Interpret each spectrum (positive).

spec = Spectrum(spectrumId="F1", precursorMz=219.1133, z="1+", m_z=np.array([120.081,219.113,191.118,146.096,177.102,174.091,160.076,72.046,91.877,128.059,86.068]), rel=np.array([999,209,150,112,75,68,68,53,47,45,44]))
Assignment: Assigned ions: 191.118 C11H15N2O+, 120.081 C8H10N+. Ion formula C12H15N2O2+; adduct and structure open. Class: Carboxylic acids and derivatives. Elutes at 774 s.
Chance of each structure for C12H14N2O2 [M+H]+: Cyclo(L-Phe-Ala), CC1NC(=O)C(Cc2ccccc2)NC1=O, p=0.46 | not listed, p=0.54

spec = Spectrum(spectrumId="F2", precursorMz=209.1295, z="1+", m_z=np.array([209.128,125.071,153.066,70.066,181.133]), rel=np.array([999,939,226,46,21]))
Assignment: Ion formula C11H17N2O2+; adduct and structure open. Elutes at 776 s.

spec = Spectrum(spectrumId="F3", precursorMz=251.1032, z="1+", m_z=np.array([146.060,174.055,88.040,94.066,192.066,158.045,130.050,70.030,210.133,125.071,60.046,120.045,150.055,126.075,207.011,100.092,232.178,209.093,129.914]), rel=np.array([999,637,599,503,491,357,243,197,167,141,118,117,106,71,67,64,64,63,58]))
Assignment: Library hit: CC(=O)NC(CC(=O)c1ccccc1N)C(=O)O; C12H14N2O4; [M+H]+. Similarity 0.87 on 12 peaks. Elutes at 776 s.

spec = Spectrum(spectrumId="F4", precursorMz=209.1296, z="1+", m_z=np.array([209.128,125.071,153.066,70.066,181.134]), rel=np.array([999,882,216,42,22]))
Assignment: Ion formula C11H17N2O2+; adduct and structure open. Elutes at 777 s.

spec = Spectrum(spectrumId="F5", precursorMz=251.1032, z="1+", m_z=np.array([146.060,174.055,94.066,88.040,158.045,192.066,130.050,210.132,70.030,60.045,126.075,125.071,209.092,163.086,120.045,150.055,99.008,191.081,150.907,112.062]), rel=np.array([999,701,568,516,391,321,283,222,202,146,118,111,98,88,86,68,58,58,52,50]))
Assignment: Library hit: CC(=O)NC(CC(=O)c1ccccc1N)C(=O)O; C12H14N2O4; [M+H]+. A positional isomer or stereoisomer could give the same spectrum. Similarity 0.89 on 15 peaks. Elutes at 777 s.

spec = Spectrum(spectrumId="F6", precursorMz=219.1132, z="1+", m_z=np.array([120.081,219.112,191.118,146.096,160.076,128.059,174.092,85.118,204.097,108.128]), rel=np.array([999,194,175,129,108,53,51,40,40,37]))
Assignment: Ion formula C12H15N2O2+; adduct and structure open. Class: Carboxylic acids and derivatives. Elutes at 777 s.
Chance of each structure for C12H14N2O2 [M+H]+: Cyclo(L-Phe-Ala), CC1NC(=O)C(Cc2ccccc2)NC1=O, p=0.46 | not listed, p=0.54

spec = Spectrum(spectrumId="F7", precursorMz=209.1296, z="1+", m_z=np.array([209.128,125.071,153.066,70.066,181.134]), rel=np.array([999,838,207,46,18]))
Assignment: Ion formula C11H17N2O2+; adduct and structure open. Elutes at 779 s.

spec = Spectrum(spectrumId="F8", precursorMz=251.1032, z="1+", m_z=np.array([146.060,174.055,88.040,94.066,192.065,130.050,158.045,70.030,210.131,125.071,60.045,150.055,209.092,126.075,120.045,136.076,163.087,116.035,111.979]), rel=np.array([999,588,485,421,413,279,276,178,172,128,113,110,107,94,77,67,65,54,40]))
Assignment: Main product ions: 174.055 C10H8NO2+, 146.060 C9H8NO+. [M+H]+ of C12H14N2O4; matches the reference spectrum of CC(=O)NC(CC(=O)c1ccccc1N)C(=O)O. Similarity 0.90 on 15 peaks. Elutes at 779 s.

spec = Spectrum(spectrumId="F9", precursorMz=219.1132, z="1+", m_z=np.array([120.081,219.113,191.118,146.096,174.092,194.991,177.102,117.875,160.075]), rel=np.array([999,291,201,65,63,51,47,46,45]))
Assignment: C12H15N2O2+; most likely C12H14N2O2 as [M+H]+. No structure assigned. Class: Carboxylic acids and derivatives. Elutes at 779 s.
Chance of each structure for C12H14N2O2 [M+H]+: Cyclo(L-Phe-Ala), CC1NC(=O)C(Cc2ccccc2)NC1=O, p=0.31 | not listed, p=0.69

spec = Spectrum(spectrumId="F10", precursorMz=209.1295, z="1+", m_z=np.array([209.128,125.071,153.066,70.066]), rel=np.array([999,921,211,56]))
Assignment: Ion formula C11H17N2O2+; adduct and structure open. Elutes at 780 s.

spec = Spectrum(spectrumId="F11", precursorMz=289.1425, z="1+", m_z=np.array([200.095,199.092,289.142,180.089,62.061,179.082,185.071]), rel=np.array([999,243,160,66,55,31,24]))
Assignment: Unknown. Elutes at 780 s.

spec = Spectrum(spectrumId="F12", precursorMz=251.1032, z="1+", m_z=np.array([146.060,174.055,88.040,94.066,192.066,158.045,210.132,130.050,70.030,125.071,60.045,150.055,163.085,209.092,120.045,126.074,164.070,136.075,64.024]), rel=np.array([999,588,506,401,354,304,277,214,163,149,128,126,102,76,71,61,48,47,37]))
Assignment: Level 2: C12H14N2O4 | [M+H]+ | CC(=O)NC(CC(=O)c1ccccc1N)C(=O)O Regioisomers cannot be ruled out by MS2. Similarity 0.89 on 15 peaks. Elutes at 780 s.

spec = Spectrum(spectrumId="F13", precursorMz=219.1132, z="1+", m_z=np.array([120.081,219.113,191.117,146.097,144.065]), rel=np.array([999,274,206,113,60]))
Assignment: C12H15N2O2+; most likely C12H14N2O2 as [M+H]+. No structure assigned. Elutes at 780 s.

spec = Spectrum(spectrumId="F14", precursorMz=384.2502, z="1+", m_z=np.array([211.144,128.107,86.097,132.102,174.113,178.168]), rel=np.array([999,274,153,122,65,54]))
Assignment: Assigned ions: 211.144 C11H19N2O2+, 128.107 C7H14NO+, 86.097 C5H12N+. Formula only (level 4): C19H33N3O5, [M+H]+. Elutes at 781 s.

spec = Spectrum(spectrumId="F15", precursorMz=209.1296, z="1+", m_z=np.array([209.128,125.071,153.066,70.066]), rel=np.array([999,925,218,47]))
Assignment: Ion formula C11H17N2O2+; adduct and structure open. Elutes at 782 s.

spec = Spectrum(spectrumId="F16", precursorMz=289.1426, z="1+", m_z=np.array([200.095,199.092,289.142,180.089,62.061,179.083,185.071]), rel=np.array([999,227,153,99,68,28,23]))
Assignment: Unknown. Elutes at 782 s.

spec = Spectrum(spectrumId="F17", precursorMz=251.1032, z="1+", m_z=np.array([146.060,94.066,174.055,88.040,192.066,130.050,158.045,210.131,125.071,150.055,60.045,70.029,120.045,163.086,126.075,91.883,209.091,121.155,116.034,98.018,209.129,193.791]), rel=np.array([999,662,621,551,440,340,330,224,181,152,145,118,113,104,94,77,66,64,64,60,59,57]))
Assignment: Fragments: 174.055 C10H8NO2+, 146.060 C9H8NO+, 94.066 C6H8N+. Level 2: C12H14N2O4 | [M+H]+ | CC(=O)NC(CC(=O)c1ccccc1N)C(=O)O A positional isomer or stereoisomer could give the same spectrum. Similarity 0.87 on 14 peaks. Elutes at 782 s.

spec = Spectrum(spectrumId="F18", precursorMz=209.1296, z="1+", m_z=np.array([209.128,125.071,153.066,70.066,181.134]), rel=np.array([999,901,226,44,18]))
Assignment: Ion formula C11H17N2O2+; adduct and structure open. Elutes at 783 s.

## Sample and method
Organism: Streptomyces coelicolor
Instrument: Diones UltiMate 3000
Preparation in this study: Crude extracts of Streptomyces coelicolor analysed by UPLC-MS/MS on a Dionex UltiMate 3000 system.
Data set: Streptomyces data August 2019
MassIVE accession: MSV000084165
